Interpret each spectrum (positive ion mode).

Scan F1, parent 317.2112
159.080:100[C11H11O+] 107.086:85[C8H11+] 81.070:82[C6H9+] 93.070:73[C7H9+] 121.065:71[C8H9O+] 215.143:66 201.091:59 95.086:58[C7H11+] 219.102:54 119.086:54[C9H11+] 173.096:53[C12H13O+] 177.091:53 109.101:52[C8H13+] 133.101:50 161.096:49[C11H13O+] 67.055:47[C5H7+] 197.132:44[C15H17+] 95.049:44[C6H7O+] 121.101:43 145.101:42 183.117:40[C14H15+] 69.070:40[C5H9+] 187.148:39 149.096:38[C10H13O+] 131.086:36[C10H11+] 163.112:36 123.117:36 147.080:35[C10H11O+] 157.101:34[C12H13+] 191.107:34 171.117:33[C13H15+] 135.081:32[C9H11O+] 105.070:31[C8H9+] 159.117:30 135.117:29 97.065:29
-> [M+H]+ of C20H28O3. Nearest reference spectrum 9-hydroxy-1,4a-dimethyl-7-propan-2-yl-2,3,4,9,10,10a-hexahydrophenanthrene-1-carboxylic acid, C1CCC(C)(C(=O)O)C2CC(O)c3cc(C(C)C)ccc3C12C; the fit is partial, so an isomer is as likely. The isomer 7-ethenyl-1,4a,7-trimethyl-6-oxo-2,3,4,8,8a,9,10,10a-octahydrophenanthrene-1-carboxylic acid (C=CC1(C)CC2CCC3C(C)(C(=O)O)CCCC3(C)C2=CC1=O) fits about as well. (Lipids and lipid-like molecules / Prenol lipids). Elutes at 4.8 min.

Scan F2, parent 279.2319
81.070:100[C6H9+] 95.086:86[C7H11+] 67.055:76[C5H7+] 109.101:38[C8H13+] 123.117:21[C9H15+] 69.070:20[C5H9+] 93.070:19[C7H9+] 135.117:18 107.086:17[C8H11+] 121.101:16 79.055:13[C6H7+] 137.132:13[C10H17+] 279.232:10[C18H31O2+ precursor] 83.086:10[C6H11+] 55.055:9[C4H7+] 149.132:9[C11H17+] 173.132:8 71.086:8[C5H11+] 131.086:7[C10H11+] 97.101:7[C7H13+] 57.071:6[C4H9+] 147.117:6 133.101:6 119.086:5[C9H11+] 97.065:5[C6H9O+] 159.117:5 145.101:5 105.070:5[C8H9+] 149.023:4 99.081:4[C6H11O+] 163.112:4[C11H15O+] 91.055:4[C7H7+] 85.065:4[C5H9O+] 163.148:4[C12H19+] 261.220:4 151.148:4[C11H19+]
-> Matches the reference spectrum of FA 18:2;O: C18H32O3, ion [M+H-H2O]+. Only the carbons, unsaturation and extra oxygens of the chain are known. Elutes at 4.8 min.

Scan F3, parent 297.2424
81.070:100[C6H9+] 95.086:98[C7H11+] 67.055:91[C5H7+] 109.101:84[C8H13+] 97.102:76[C7H13+] 69.070:66[C5H9+] 125.096:59[C8H13O+] 107.086:55[C8H11+] 135.117:48 83.086:44[C6H11+] 93.070:41[C7H9+] 55.055:35[C4H7+] 121.101:30 79.055:27[C6H7+] 123.117:25[C9H15+] 97.065:18[C6H9O+] 149.132:15[C11H17+] 153.127:15[C10H17O+] 57.071:12[C4H9+] 71.086:12[C5H11+] 137.132:12[C10H17+] 261.221:12[C18H29O+ (loss of 2 H2O)] 85.065:11[C5H9O+] 173.133:11 131.086:11[C10H11+] 133.101:10 119.086:10[C9H11+] 147.117:10 71.050:9[C4H7O+] 161.132:9[C12H17+] 99.081:9[C6H11O+] 91.055:9[C7H7+] 111.081:9[C7H11O+] 135.081:8[C9H11O+] 279.231:8[C18H31O2+ (loss of H2O)] 145.101:8
-> [M+H]+ of FA 18:2;O, C18H32O3; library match, given at the level the spectrum supports. The places of the oxygens and of any double bond are not determined. Elutes at 4.8 min.

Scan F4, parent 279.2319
81.070:100[C6H9+] 95.086:90[C7H11+] 67.055:69[C5H7+] 109.101:36[C8H13+] 71.086:33[C5H11+] 85.102:30[C6H13+] 99.081:23[C6H11O+] 113.096:23[C7H13O+] 93.070:21[C7H9+] 147.117:20 69.071:18[C5H9+] 107.086:17[C8H11+] 121.101:17 149.023:16 123.117:16[C9H15+] 133.101:16 137.132:14[C10H17+] 135.117:13 57.071:13[C4H9+] 83.086:13[C6H11+] 79.055:12[C6H7+] 279.233:12[C18H31O2+ precursor] 149.132:12[C11H17+] 55.055:10[C4H7+] 91.055:9[C7H7+] 173.133:9 119.086:8[C9H11+] 97.102:7[C7H13+] 105.070:7[C8H9+] 131.085:7[C10H11+] 145.101:7 159.117:6 165.127:6[C11H17O+] 163.148:5[C12H19+] 163.112:5[C11H15O+] 83.049:4[C5H7O+]
-> Lipid FA 18:2;O (C18H32O3, [M+H-H2O]+), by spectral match. The places of the oxygens and of any double bond are not determined. Elutes at 4.9 min.

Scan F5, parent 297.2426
71.086:100[C5H11+] 81.070:84[C6H9+] 95.086:74[C7H11+] 99.081:72[C6H11O+] 67.055:56[C5H7+] 121.101:38 69.071:38[C5H9+] 107.086:36[C8H11+] 147.116:35 109.101:34[C8H13+] 93.070:34[C7H9+] 83.086:32[C6H11+] 85.102:31[C6H13+] 199.111:29 135.117:28 97.102:28[C7H13+] 113.096:24[C7H13O+] 149.096:23[C10H13O+] 133.101:23 55.055:20[C4H7+] 227.106:19 79.055:18[C6H7+] 57.071:17[C4H9+] 125.096:16[C8H13O+] 119.086:15[C9H11+] 165.127:15[C11H17O+] 175.112:15 123.117:15[C9H15+] 111.081:14[C7H11O+] 211.112:14 163.147:10 149.132:8[C11H17+] 279.174:8 91.055:8[C7H7+] 197.096:8 243.210:8[C18H27+ (loss of 3 H2O)]
-> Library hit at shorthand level: FA 18:1;O2 | C18H34O4 | [M+H-H2O]+. Elutes at 4.9 min.

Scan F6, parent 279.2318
81.070:100[C6H9+] 95.086:87[C7H11+] 67.055:77[C5H7+] 109.101:42[C8H13+] 93.070:25[C7H9+] 69.070:25[C5H9+] 107.086:24[C8H11+] 121.101:23 123.117:19[C9H15+] 135.117:19 137.132:14[C10H17+] 57.071:14[C4H9+] 79.055:13[C6H7+] 83.086:13[C6H11+] 279.232:12[C18H31O2+ precursor] 55.055:11[C4H7+] 149.132:10[C11H17+] 71.086:9[C5H11+] 149.023:8 131.086:8[C10H11+] 173.132:8 97.101:8[C7H13+] 147.117:8 261.221:7[C18H29O+ (loss of H2O)] 133.101:7 159.117:7 97.065:6[C6H9O+] 119.086:6[C9H11+] 149.096:6[C10H13O+] 91.055:6[C7H7+] 105.070:6[C8H9+] 135.080:5[C9H11O+] 163.148:5[C12H19+] 85.065:5[C5H9O+] 145.101:5 99.081:5[C6H11O+]
-> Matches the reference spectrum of FA 18:2;O: C18H32O3, ion [M+H-H2O]+. Only the carbons, unsaturation and extra oxygens of the chain are known. Belongs to fatty acid. Elutes at 5.0 min.

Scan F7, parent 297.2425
81.070:100[C6H9+] 95.086:83[C7H11+] 67.055:72[C5H7+] 97.102:64[C7H13+] 109.101:59[C8H13+] 69.070:56[C5H9+] 125.096:48[C8H13O+] 107.086:47[C8H11+] 83.086:39[C6H11+] 135.117:39 93.070:35[C7H9+] 121.101:35 55.055:31[C4H7+] 79.055:24[C6H7+] 123.117:23[C9H15+] 97.065:17[C6H9O+] 137.132:13[C10H17+] 57.071:13[C4H9+] 149.133:12[C11H17+] 147.117:12 133.101:11 261.221:11[C18H29O+ (loss of 2 H2O)] 139.112:10[C9H15O+] 71.086:10[C5H11+] 131.085:9[C10H11+] 83.050:9[C5H7O+] 279.231:9 153.128:9[C10H17O+] 85.065:9[C5H9O+] 99.081:9[C6H11O+] 135.081:8[C9H11O+] 111.081:8[C7H11O+] 119.086:8[C9H11+] 71.050:8[C4H7O+] 55.018:7[C3H3O+] 91.055:7[C7H7+]
-> [M+H]+ of FA 18:2;O, C18H32O3; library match, given at the level the spectrum supports. The places of the oxygens and of any double bond are not determined. Elutes at 5.0 min.

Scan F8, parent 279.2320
81.070:100[C6H9+] 57.071:96[C4H9+] 95.086:88[C7H11+] 67.055:81[C5H7+] 109.101:52[C8H13+] 69.070:32[C5H9+] 93.070:29[C7H9+] 149.023:27 107.086:26[C8H11+] 121.101:26 135.117:25 127.112:23 79.055:18[C6H7+] 85.102:16[C6H13+] 123.117:16[C9H15+] 83.086:16[C6H11+] 55.055:14[C4H7+] 133.101:11 113.096:11[C7H13O+] 137.132:11[C10H17+] 149.132:11[C11H17+] 279.231:11[C18H31O2+ precursor] 71.086:10[C5H11+] 97.102:10[C7H13+] 119.086:9[C9H11+] 261.221:8 147.117:8 91.054:8[C7H7+] 145.101:7 97.065:7[C6H9O+] 159.117:6 163.148:6[C12H19+] 135.080:6[C9H11O+] 105.070:6[C8H9+] 99.081:6[C6H11O+] 173.132:6
-> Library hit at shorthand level: FA 18:2;O | C18H32O3 | [M+H-H2O]+. The places of the oxygens and of any double bond are not determined. Compound class: fatty acid. Elutes at 5.0 min.

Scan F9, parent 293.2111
95.049:100[C6H7O+] 163.111:36[C11H15O+] 95.086:34[C7H11+] 293.210:28[C18H29O3+ precursor] 81.070:28[C6H9+] 67.055:27[C5H7+] 151.112:26 149.096:25[C10H13O+] 93.070:23[C7H9+] 107.086:19[C8H11+] 55.055:19[C4H7+] 83.086:19[C6H11+] 145.101:18 105.070:16[C8H9+] 121.101:16 119.086:16[C9H11+] 133.101:15 109.101:15[C8H13+] 79.055:15[C6H7+] 97.102:14[C7H13+] 123.080:14[C8H11O+] 223.133:14[C13H19O3+ (loss of C5H10)] 137.096:13[C9H13O+] 131.086:13[C10H11+] 69.070:13[C5H9+] 65.095:12 147.117:11 275.200:11[C18H27O2+ (loss of H2O)] 177.127:11[C12H17O+] 91.055:11[C7H7+] 111.081:11[C7H11O+] 159.117:11 109.065:10[C7H9O+] 135.117:9 187.112:9 107.049:9[C7H7O+]
-> FA 18:3;O2, C18H30O4, [M+H-H2O]+ (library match). Elutes at 5.1 min.

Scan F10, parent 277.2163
93.070:100[C7H9+] 107.086:76[C8H11+] 121.101:73 95.086:62[C7H11+] 81.070:60[C6H9+] 135.117:59 277.216:48[C18H29O2+ precursor] 67.055:44[C5H7+] 79.055:44[C6H7+] 133.101:40 149.132:40[C11H17+] 69.070:37[C5H9+] 119.086:34[C9H11+] 109.101:34[C8H13+] 147.117:31 105.070:28[C8H9+] 83.086:27[C6H11+] 55.055:26[C4H7+] 161.132:24[C12H17+] 91.055:21[C7H7+] 57.071:18[C4H9+] 123.117:18[C9H15+] 145.101:18 259.206:17[C18H27O+ (loss of H2O)] 163.148:17[C12H19+] 131.086:15[C10H11+] 97.102:15[C7H13+] 159.117:13 111.081:13 187.148:13 171.117:13 175.147:12 123.081:12[C8H11O+] 97.065:11 71.086:11[C5H11+] 83.050:11[C5H7O+]
-> [M+H]+ of FA 18:4, C18H28O2; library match, given at the level the spectrum supports. Double-bond position and branching are not determined. Elutes at 5.1 min.

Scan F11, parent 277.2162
93.070:100[C7H9+] 135.117:83 107.086:77[C8H11+] 121.101:72 81.070:69[C6H9+] 95.086:64[C7H11+] 79.055:57[C6H7+] 149.132:44[C11H17+] 67.055:42[C5H7+] 63.898:38 277.216:34[C18H29O2+ precursor] 133.101:33 69.070:33[C5H9+] 147.117:28 109.101:28[C8H13+] 55.055:25[C4H7+] 119.086:24[C9H11+] 105.070:24[C8H9+] 161.132:20[C12H17+] 83.086:19[C6H11+] 163.148:15[C12H19+] 71.086:14 123.117:14[C9H15+] 91.054:13[C7H7+] 145.101:13 161.096:13 131.086:12[C10H11+] 57.070:12[C4H9+] 111.081:11[C7H11O+] 97.101:11[C7H13+] 259.206:11[C18H27O+ (loss of H2O)] 171.117:11 163.112:10[C11H15O+] 175.148:10[C13H19+] 151.111:10[C10H15O+] 97.065:10[C6H9O+]
-> [M+H-H2O]+ of FA 18:3;O, C18H30O3; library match, given at the level the spectrum supports. Elutes at 5.2 min.

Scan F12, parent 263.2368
95.086:100[C7H11+] 81.070:95[C6H9+] 109.101:68[C8H13+] 245.226:57[C18H29+ (loss of H2O)] 67.055:47[C5H7+] 133.101:46 263.237:36[C18H31O+ precursor] 121.101:36 147.117:32 93.070:31[C7H9+] 123.117:31[C9H15+] 107.086:31[C8H11+] 119.086:31[C9H11+] 57.071:30[C4H9+] 161.132:26[C12H17+] 193.086:25 69.070:24[C5H9+] 135.117:24 181.086:23 83.086:21[C6H11+] 149.132:21[C11H17+] 105.070:21[C8H9+] 175.148:20[C13H19+ (loss of C5H12O)] 71.086:20 203.143:19 163.148:17[C12H19+] 97.101:15 79.055:15[C6H7+] 91.055:15[C7H7+] 137.132:14 55.055:13[C4H7+] 189.164:12[C14H21+ (loss of C4H10O)] 133.065:11 121.065:11 85.102:10 97.065:9
-> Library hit: 2,4,6-Tri-tert-butylphenol; C18H30O; [M+H]+; CC(C)(C)c1cc(C(C)(C)C)c(O)c(C(C)(C)C)c1. Elutes at 5.2 min.

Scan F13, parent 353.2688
81.070:100[C6H9+] 95.086:90[C7H11+] 67.055:80[C5H7+] 93.070:63[C7H9+] 109.101:62[C8H13+] 121.101:62 107.086:58[C8H11+] 135.117:54 261.221:47[C18H29O+ (loss of C3H8O3)] 149.132:38[C11H17+] 123.117:31[C9H15+] 131.086:30[C10H11+] 79.055:28[C6H7+] 145.101:25 173.132:25[C13H17+] 159.117:25 133.101:23 163.148:22[C12H19+] 119.086:21[C9H11+] 69.070:19[C5H9+] 147.117:19 105.070:18[C8H9+] 187.148:17[C14H19+] 243.211:17[C18H27+] 161.132:16[C12H17+] 64.009:16 91.055:13[C7H7+] 83.086:13[C6H11+] 117.070:12[C9H9+] 137.132:10[C10H17+] 55.055:10[C4H7+] 57.071:10[C4H9+] 97.101:7[C7H13+] 262.224:6 175.148:6[C13H19+] 82.074:6
-> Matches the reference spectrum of MG 18:3: C21H36O4, ion [M+H]+. Double-bond position and branching are not determined. (monoacylglycerol). Elutes at 5.3 min.

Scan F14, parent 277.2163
93.070:100[C7H9+] 135.117:90 121.101:76 107.086:70[C8H11+] 81.070:52[C6H9+] 79.055:51[C6H7+] 95.086:41[C7H11+] 149.132:35[C11H17+] 67.055:35[C5H7+] 277.216:28[C18H29O2+ precursor] 69.070:21[C5H9+] 109.101:21[C8H13+] 133.101:18 119.086:16[C9H11+] 55.055:15[C4H7+] 105.070:15[C8H9+] 147.117:14 83.086:14[C6H11+] 91.055:12[C7H7+] 57.071:9[C4H9+] 163.148:9[C12H19+] 97.102:9[C7H13+] 145.101:8 161.132:8[C12H17+] 131.085:8[C10H11+] 123.117:7[C9H15+] 159.116:7 136.120:7 227.106:6 185.096:6 259.205:6[C18H27O+ (loss of H2O)] 97.065:6[C6H9O+] 171.116:6 71.086:6 122.105:5 221.154:5[C14H21O2+ (loss of C4H8)]
-> Lipid FA 18:3;O (C18H30O3, [M+H-H2O]+), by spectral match. Only the carbons, unsaturation and extra oxygens of the chain are known. Elutes at 5.3 min.

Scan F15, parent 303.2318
131.085:100[C10H11+] 111.081:81 109.101:78[C8H13+] 95.086:66[C7H11+] 121.101:65 227.179:53 157.101:51[C12H13+] 107.086:50[C8H11+] 159.117:49 285.221:48[C20H29O+ (loss of H2O)] 119.086:47[C9H11+] 123.117:45[C9H15+] 173.132:42[C13H17+] 213.163:41 135.117:40 139.112:38 133.101:38 147.117:37 149.096:37[C10H13O+] 123.080:36 303.232:36[C20H31O2+ precursor] 171.117:36[C13H15+] 117.070:36[C9H9+] 137.096:35 145.101:34 69.071:32[C5H9+] 93.070:30[C7H9+] 135.080:29 57.034:29 81.070:29[C6H9+] 83.086:28 105.070:28[C8H9+] 187.148:27[C14H19+] 185.133:23 97.101:22 267.210:22
-> C20H32O3, [M+H-H2O]+: FA 20:4;O or an isomer (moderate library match). The places of the oxygens and of any double bond are not determined. Elutes at 5.3 min.

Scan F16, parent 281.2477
69.070:100[C5H9+] 95.086:94[C7H11+] 83.086:90[C6H11+] 81.070:85[C6H9+] 97.101:70[C7H13+] 57.071:68[C4H9+] 71.086:58[C5H11+] 109.101:57[C8H13+] 67.055:43[C5H7+] 55.055:42[C4H7+] 133.101:29 107.086:24[C8H11+] 93.070:24[C7H9+] 119.086:23[C9H11+] 121.101:23 123.117:21[C9H15+] 147.117:21 85.102:18 111.117:18[C8H15+] 79.055:17[C6H7+] 161.132:15 105.070:14[C8H9+] 135.117:14 91.054:12[C7H7+] 97.065:11[C6H9O+] 223.148:10 111.081:10[C7H11O+] 137.096:10[C9H13O+] 149.132:9[C11H17+] 71.050:9[C4H7O+] 137.133:8[C10H17+] 85.065:8[C5H9O+] 175.148:8 123.081:8[C8H11O+] 151.112:8 245.227:8
-> Lipid FA 18:2 (C18H32O2, [M+H]+), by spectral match. Double-bond position and branching are not determined. Class: fatty acid. Elutes at 5.3 min.

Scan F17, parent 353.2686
95.086:100[C7H11+] 81.070:96[C6H9+] 67.055:74[C5H7+] 93.070:66[C7H9+] 107.086:54[C8H11+] 109.101:49[C8H13+] 121.101:49 135.117:46 149.132:36[C11H17+] 261.221:33[C18H29O+ (loss of C3H8O3)] 131.086:32[C10H11+] 79.055:29[C6H7+] 145.101:29 173.132:24[C13H17+] 119.086:23[C9H11+] 163.148:22[C12H19+] 123.117:21[C9H15+] 243.210:21[C18H27+] 159.117:19 161.132:17[C12H17+] 133.101:17 187.148:17[C14H19+] 147.117:17 105.070:16[C8H9+] 91.055:14[C7H7+] 69.071:14[C5H9+] 83.086:14[C6H11+] 117.070:11[C9H9+] 57.070:11[C4H9+] 55.055:9[C4H7+] 71.086:9 177.164:8[C13H21+] 137.132:7[C10H17+] 97.102:7[C7H13+] 85.065:7[C5H9O+] 99.081:7[C6H11O+]
-> C21H36O4, seen as [M+H]+: MG 18:3. Elutes at 5.3 min.

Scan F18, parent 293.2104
293.210:100[C18H29O3+ precursor] 95.049:13[C6H7O+] 151.111:12 81.070:10[C6H9+] 95.086:8[C7H11+] 69.070:7[C5H9+] 67.055:7[C5H7+] 93.070:6[C7H9+] 149.096:6[C10H13O+] 107.086:5[C8H11+] 121.101:5 163.111:5[C11H15O+] 79.055:5[C6H7+] 57.071:5 119.085:4[C9H11+] 165.127:4[C11H17O+] 55.055:4[C4H7+] 105.070:4[C8H9+] 81.034:4[C5H5O+] 123.080:4[C8H11O+] 71.086:4[C5H11+] 133.101:4 83.086:4[C6H11+] 109.101:4[C8H13+] 91.054:4[C7H7+] 145.101:3 179.143:3 107.049:3[C7H7O+] 131.086:3[C10H11+] 109.065:3[C7H9O+] 275.200:3[C18H27O2+ (loss of H2O)] 99.081:2[C6H11O+] 177.127:2[C12H17O+] 135.081:2[C9H11O+] 275.162:2 147.117:1
-> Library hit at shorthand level: FA 18:3;O2 | C18H30O4 | [M+H-H2O]+. Only the carbons, unsaturation and extra oxygens of the chain are known. Elutes at 5.3 min.

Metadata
Species: Euphorbiaceae
Mass spectrometer: Q-Exactive Plus
Study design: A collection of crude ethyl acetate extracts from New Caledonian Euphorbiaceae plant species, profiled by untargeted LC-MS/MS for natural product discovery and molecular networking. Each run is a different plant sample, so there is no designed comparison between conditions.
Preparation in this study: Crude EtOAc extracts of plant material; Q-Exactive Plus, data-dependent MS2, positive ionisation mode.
Material: plant crude extract
Method: Q-Exactive Plus, ddMS2, positive mode
Setting: New Caledonia
Extract: ethyl acetate
Data set: New Caledonian Euphorbiaceae part1
Keywords: euphorbiaceae, new-caledonia
